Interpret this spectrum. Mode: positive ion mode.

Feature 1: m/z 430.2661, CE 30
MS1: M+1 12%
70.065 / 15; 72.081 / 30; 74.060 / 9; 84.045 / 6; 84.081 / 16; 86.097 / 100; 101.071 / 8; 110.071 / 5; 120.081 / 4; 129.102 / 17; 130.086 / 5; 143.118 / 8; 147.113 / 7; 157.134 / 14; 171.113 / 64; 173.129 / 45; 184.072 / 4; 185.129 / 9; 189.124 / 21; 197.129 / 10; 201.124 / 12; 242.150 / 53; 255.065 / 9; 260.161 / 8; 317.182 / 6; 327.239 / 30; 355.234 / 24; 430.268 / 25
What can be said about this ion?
Ion C19H36N5O6+, likely [M+H]+ of C19H35N5O6; structure open. Class: Polypeptides. Elutes at 6.7 min.
Annotated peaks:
- 430.268 precursor
- 355.234 C17H31N4O4+ (loss of C2H5NO2)
- 327.239 C16H31N4O3+ (loss of C3H5NO3)
- 317.182 C13H25N4O5+ (loss of C6H11NO)
- 260.161 C11H22N3O4+ (loss of C8H14N2O2)
- 242.150 C11H20N3O3+ (loss of C8H16N2O3)
- 201.124 C9H17N2O3+
- 197.129 C10H17N2O2+
- 189.124 C8H17N2O3+
- 185.129 C9H17N2O2+
- 173.129 C8H17N2O2+
- 171.113 C8H15N2O2+
- 157.134 C8H17N2O+
- 147.113 C6H15N2O2+
- 143.118 C7H15N2O+
- 130.086 C6H12NO2+
- 129.102 C6H13N2O+
- 110.071 C5H8N3+
- 101.071 C4H9N2O+
- 86.097 C5H12N+
- 84.081 C5H10N+
- 84.045 C4H6NO+
- 74.060 C3H8NO+
- 72.081 C4H10N+
- 70.065 C4H8N+

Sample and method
Acquired on: Thermo Q Exactive Orbitrap
Study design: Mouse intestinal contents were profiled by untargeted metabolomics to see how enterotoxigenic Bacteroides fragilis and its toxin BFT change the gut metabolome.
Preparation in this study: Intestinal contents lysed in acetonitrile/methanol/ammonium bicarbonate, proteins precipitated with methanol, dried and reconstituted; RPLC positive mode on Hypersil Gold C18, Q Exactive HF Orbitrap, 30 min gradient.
Sample: run type: pooled QC; chromatography: Reversed phase; Thermo Hypersil GOLD aQ (100 x 2.1mm,1.9um); material: Feces
Project: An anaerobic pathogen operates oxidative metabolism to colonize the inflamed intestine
